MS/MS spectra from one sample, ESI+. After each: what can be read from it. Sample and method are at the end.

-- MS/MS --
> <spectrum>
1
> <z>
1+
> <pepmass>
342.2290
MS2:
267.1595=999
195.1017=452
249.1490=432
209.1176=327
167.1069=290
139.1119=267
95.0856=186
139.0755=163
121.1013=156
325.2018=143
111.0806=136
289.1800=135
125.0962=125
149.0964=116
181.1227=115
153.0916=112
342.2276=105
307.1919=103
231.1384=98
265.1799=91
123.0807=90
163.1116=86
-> Ion C18H32NO5+, likely [M+NH4]+ of C18H28O5; structure open. tR 4.4 min.
Peak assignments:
m/z 342.2276 precursor
m/z 325.2018 C18H29O5+ loss of NH3
m/z 307.1919 C18H27O4+ loss of H2O + NH3
m/z 289.1800 C18H25O3+ loss of 2 H2O + NH3
m/z 267.1595 C15H23O4+ loss of C3H9NO
m/z 265.1799 C16H25O3+ loss of C2H7NO2
m/z 249.1490 C15H21O3+ loss of C3H11NO2
m/z 231.1384 C15H19O2+ loss of C3H13NO3
m/z 209.1176 C12H17O3+ loss of C6H15NO2
m/z 195.1017 C11H15O3+ loss of C7H17NO2
m/z 181.1227 C11H17O2+ loss of C7H15NO3
m/z 167.1069 C10H15O2+ loss of C8H17NO3
m/z 163.1116 C11H15O+ loss of C7H17NO4
m/z 153.0916 C9H13O2+ loss of C9H19NO3
m/z 149.0964 C10H13O+ loss of C8H19NO4
m/z 139.1119 C9H15O+
m/z 139.0755 C8H11O2+
m/z 125.0962 C8H13O+
m/z 123.0807 C8H11O+
m/z 121.1013 C9H13+
m/z 111.0806 C7H11O+
m/z 95.0856 C7H11+

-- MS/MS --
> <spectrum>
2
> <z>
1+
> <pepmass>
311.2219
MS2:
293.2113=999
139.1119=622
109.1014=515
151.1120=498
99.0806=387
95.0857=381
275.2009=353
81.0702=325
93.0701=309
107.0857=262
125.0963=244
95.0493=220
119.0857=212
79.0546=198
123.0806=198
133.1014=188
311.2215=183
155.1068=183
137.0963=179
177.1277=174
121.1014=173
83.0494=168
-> The ion is C18H31O4+. Class: Fatty Acyls. tR 4.5 min.
Peak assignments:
m/z 311.2215 precursor
m/z 293.2113 C18H29O3+ loss of H2O
m/z 275.2009 C18H27O2+ loss of 2 H2O
m/z 177.1277 C12H17O+ loss of C6H14O3
m/z 155.1068 C9H15O2+ loss of C9H16O2
m/z 151.1120 C10H15O+ loss of C8H16O3
m/z 139.1119 C9H15O+ loss of C9H16O3
m/z 137.0963 C9H13O+ loss of C9H18O3
m/z 133.1014 C10H13+ loss of C8H18O4
m/z 125.0963 C8H13O+ loss of C10H18O3
m/z 123.0806 C8H11O+ loss of C10H20O3
m/z 121.1014 C9H13+ loss of C9H18O4
m/z 119.0857 C9H11+ loss of C9H20O4
m/z 109.1014 C8H13+
m/z 107.0857 C8H11+
m/z 99.0806 C6H11O+
m/z 95.0857 C7H11+
m/z 95.0493 C6H7O+
m/z 93.0701 C7H9+
m/z 83.0494 C5H7O+
m/z 81.0702 C6H9+
m/z 79.0546 C6H7+

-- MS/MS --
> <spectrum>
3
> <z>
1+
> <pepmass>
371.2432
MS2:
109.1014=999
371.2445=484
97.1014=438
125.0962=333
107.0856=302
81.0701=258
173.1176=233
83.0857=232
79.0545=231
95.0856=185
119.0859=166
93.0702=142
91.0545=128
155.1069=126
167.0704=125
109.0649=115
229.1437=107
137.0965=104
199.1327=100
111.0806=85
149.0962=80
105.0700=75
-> The ion is C20H35O6+. Another ion of the same compound would help confirm this. tR 4.5 min.
Peak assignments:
m/z 371.2445 precursor
m/z 229.1437 C12H21O4+ loss of C8H14O2
m/z 199.1327 C11H19O3+ loss of C9H16O3
m/z 173.1176 C9H17O3+ loss of C11H18O3
m/z 167.0704 C9H11O3+
m/z 155.1069 C9H15O2+
m/z 149.0962 C10H13O+
m/z 137.0965 C9H13O+
m/z 125.0962 C8H13O+
m/z 119.0859 C9H11+
m/z 111.0806 C7H11O+
m/z 109.1014 C8H13+
m/z 109.0649 C7H9O+
m/z 107.0856 C8H11+
m/z 105.0700 C8H9+
m/z 97.1014 C7H13+
m/z 95.0856 C7H11+
m/z 93.0702 C7H9+
m/z 91.0545 C7H7+
m/z 83.0857 C6H11+
m/z 81.0701 C6H9+
m/z 79.0545 C6H7+

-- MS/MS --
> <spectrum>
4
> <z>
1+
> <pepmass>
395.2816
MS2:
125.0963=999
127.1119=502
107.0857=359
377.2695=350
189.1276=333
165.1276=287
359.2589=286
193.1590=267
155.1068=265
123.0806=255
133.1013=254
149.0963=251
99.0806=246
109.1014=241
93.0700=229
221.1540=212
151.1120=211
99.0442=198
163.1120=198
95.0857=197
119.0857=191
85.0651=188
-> The ion is C23H39O5+. tR 4.5 min.
Peak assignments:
m/z 377.2695 C23H37O4+ loss of H2O
m/z 359.2589 C23H35O3+ loss of 2 H2O
m/z 221.1540 C14H21O2+ loss of C9H18O3
m/z 193.1590 C13H21O+
m/z 189.1276 C13H17O+
m/z 165.1276 C11H17O+
m/z 163.1120 C11H15O+
m/z 155.1068 C9H15O2+
m/z 151.1120 C10H15O+
m/z 149.0963 C10H13O+
m/z 133.1013 C10H13+
m/z 127.1119 C8H15O+
m/z 125.0963 C8H13O+
m/z 123.0806 C8H11O+
m/z 119.0857 C9H11+
m/z 109.1014 C8H13+
m/z 107.0857 C8H11+
m/z 99.0806 C6H11O+
m/z 99.0442 C5H7O2+
m/z 95.0857 C7H11+
m/z 93.0700 C7H9+
m/z 85.0651 C5H9O+

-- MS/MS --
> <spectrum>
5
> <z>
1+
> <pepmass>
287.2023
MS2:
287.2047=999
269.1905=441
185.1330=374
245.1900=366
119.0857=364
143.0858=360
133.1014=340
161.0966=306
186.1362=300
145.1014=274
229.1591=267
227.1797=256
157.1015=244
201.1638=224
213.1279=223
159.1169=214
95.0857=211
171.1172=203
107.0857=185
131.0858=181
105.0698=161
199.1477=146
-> Unknown. tR 4.5 min.

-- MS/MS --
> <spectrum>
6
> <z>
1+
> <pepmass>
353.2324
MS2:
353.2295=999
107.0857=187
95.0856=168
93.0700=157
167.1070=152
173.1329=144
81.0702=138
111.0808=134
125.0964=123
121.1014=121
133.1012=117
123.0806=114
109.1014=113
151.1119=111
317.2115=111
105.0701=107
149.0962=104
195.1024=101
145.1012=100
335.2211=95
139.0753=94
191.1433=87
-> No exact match. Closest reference: FA 18:2;O3 ([M+H-H2O]+ 311.2217), shifted by +42.0106 (+C2H2O). Ion formula C20H33O5+. The formula is firmer than the structure. tR 4.6 min.
Peak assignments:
m/z 353.2295 precursor
m/z 335.2211 C20H31O4+ loss of H2O
m/z 317.2115 C20H29O3+ loss of 2 H2O
m/z 191.1433 C13H19O+ loss of C7H14O4
m/z 173.1329 C13H17+ loss of C7H16O5
m/z 167.1070 C10H15O2+ loss of C10H18O3
m/z 151.1119 C10H15O+
m/z 149.0962 C10H13O+
m/z 145.1012 C11H13+
m/z 139.0753 C8H11O2+
m/z 133.1012 C10H13+
m/z 125.0964 C8H13O+
m/z 123.0806 C8H11O+
m/z 121.1014 C9H13+
m/z 111.0808 C7H11O+
m/z 109.1014 C8H13+
m/z 107.0857 C8H11+
m/z 105.0701 C8H9+
m/z 95.0856 C7H11+
m/z 93.0700 C7H9+
m/z 81.0702 C6H9+

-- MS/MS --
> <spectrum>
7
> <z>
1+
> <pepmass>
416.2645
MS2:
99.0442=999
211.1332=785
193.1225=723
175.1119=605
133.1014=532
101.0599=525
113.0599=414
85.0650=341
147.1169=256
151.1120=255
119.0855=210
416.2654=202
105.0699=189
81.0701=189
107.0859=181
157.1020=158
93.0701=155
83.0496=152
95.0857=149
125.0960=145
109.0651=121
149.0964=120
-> Ion C21H38NO7+, likely [M+NH4]+ of C21H34O7; structure open. tR 4.6 min.
Peak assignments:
m/z 416.2654 precursor
m/z 211.1332 C12H19O3+
m/z 193.1225 C12H17O2+
m/z 175.1119 C12H15O+
m/z 157.1020 C12H13+
m/z 151.1120 C10H15O+
m/z 149.0964 C10H13O+
m/z 147.1169 C11H15+
m/z 133.1014 C10H13+
m/z 125.0960 C8H13O+
m/z 119.0855 C9H11+
m/z 113.0599 C6H9O2+
m/z 109.0651 C7H9O+
m/z 107.0859 C8H11+
m/z 105.0699 C8H9+
m/z 101.0599 C5H9O2+
m/z 99.0442 C5H7O2+
m/z 95.0857 C7H11+
m/z 93.0701 C7H9+
m/z 85.0650 C5H9O+
m/z 83.0496 C5H7O+
m/z 81.0701 C6H9+

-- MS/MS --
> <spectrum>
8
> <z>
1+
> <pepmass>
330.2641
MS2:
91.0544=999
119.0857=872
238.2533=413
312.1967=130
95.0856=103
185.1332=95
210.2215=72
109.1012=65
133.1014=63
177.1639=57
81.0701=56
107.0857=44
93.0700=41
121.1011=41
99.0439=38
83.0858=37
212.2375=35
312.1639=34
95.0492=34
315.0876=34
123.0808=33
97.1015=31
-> The ion is C18H36NO4+. tR 4.7 min.
Peak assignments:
m/z 238.2533 C16H32N+ loss of C2H4O4
m/z 210.2215 C14H28N+ loss of C4H8O4
m/z 177.1639 C13H21+ loss of C5H15NO4
m/z 133.1014 C10H13+ loss of C8H23NO4
m/z 121.1011 C9H13+
m/z 119.0857 C9H11+
m/z 109.1012 C8H13+
m/z 107.0857 C8H11+
m/z 95.0856 C7H11+
m/z 93.0700 C7H9+
m/z 91.0544 C7H7+
m/z 81.0701 C6H9+

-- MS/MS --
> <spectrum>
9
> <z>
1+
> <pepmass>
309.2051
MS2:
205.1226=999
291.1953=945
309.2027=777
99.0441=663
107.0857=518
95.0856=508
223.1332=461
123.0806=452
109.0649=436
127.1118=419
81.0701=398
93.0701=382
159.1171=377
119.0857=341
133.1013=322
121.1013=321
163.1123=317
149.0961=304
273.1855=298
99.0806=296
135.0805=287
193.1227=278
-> No confident match or formula. tR 4.7 min.

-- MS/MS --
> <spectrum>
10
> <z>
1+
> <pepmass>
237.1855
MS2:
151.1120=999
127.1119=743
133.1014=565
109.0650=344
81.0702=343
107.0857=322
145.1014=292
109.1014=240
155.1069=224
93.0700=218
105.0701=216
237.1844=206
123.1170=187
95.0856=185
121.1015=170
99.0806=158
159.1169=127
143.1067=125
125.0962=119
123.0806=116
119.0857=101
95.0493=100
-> The ion is C15H25O2+. tR 4.7 min.
Peak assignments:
m/z 237.1844 precursor
m/z 159.1169 C12H15+ loss of C3H10O2
m/z 155.1069 C9H15O2+ loss of C6H10
m/z 151.1120 C10H15O+ loss of C5H10O
m/z 143.1067 C8H15O2+ loss of C7H10
m/z 133.1014 C10H13+ loss of C5H12O2
m/z 127.1119 C8H15O+ loss of C7H10O
m/z 125.0962 C8H13O+ loss of C7H12O
m/z 123.1170 C9H15+ loss of C6H10O2
m/z 123.0806 C8H11O+ loss of C7H14O
m/z 121.1015 C9H13+ loss of C6H12O2
m/z 119.0857 C9H11+ loss of C6H14O2
m/z 109.1014 C8H13+ loss of C7H12O2
m/z 109.0650 C7H9O+ loss of C8H16O
m/z 107.0857 C8H11+ loss of C7H14O2
m/z 105.0701 C8H9+ loss of C7H16O2
m/z 99.0806 C6H11O+ loss of C9H14O
m/z 95.0856 C7H11+ loss of C8H14O2
m/z 95.0493 C6H7O+ loss of C9H18O
m/z 93.0700 C7H9+ loss of C8H16O2
m/z 81.0702 C6H9+ loss of C9H16O2

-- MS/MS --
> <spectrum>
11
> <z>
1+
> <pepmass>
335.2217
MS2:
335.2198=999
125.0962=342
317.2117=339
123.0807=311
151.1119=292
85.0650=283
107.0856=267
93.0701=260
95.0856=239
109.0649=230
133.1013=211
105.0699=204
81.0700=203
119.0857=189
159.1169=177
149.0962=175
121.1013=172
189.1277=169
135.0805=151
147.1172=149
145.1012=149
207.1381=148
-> No confident match or formula. tR 4.8 min.

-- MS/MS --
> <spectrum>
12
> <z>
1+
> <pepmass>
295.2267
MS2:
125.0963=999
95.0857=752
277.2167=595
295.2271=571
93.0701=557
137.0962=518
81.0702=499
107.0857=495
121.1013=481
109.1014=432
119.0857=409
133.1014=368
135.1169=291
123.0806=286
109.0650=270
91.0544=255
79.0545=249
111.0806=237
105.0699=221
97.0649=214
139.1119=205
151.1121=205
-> The ion is C18H31O3+. tR 4.8 min.
Peak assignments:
m/z 295.2271 precursor
m/z 277.2167 C18H29O2+ loss of H2O
m/z 151.1121 C10H15O+ loss of C8H16O2
m/z 139.1119 C9H15O+ loss of C9H16O2
m/z 137.0962 C9H13O+ loss of C9H18O2
m/z 135.1169 C10H15+ loss of C8H16O3
m/z 133.1014 C10H13+ loss of C8H18O3
m/z 125.0963 C8H13O+ loss of C10H18O2
m/z 123.0806 C8H11O+ loss of C10H20O2
m/z 121.1013 C9H13+ loss of C9H18O3
m/z 119.0857 C9H11+ loss of C9H20O3
m/z 111.0806 C7H11O+ loss of C11H20O2
m/z 109.1014 C8H13+ loss of C10H18O3
m/z 109.0650 C7H9O+ loss of C11H22O2
m/z 107.0857 C8H11+ loss of C10H20O3
m/z 105.0699 C8H9+ loss of C10H22O3
m/z 97.0649 C6H9O+ loss of C12H22O2
m/z 95.0857 C7H11+
m/z 93.0701 C7H9+
m/z 91.0544 C7H7+
m/z 81.0702 C6H9+
m/z 79.0545 C6H7+

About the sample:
Study organism: Homo sapiens
Instrument: Q Exactive
This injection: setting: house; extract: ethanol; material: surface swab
Project: Homechem LCMS data
Accession: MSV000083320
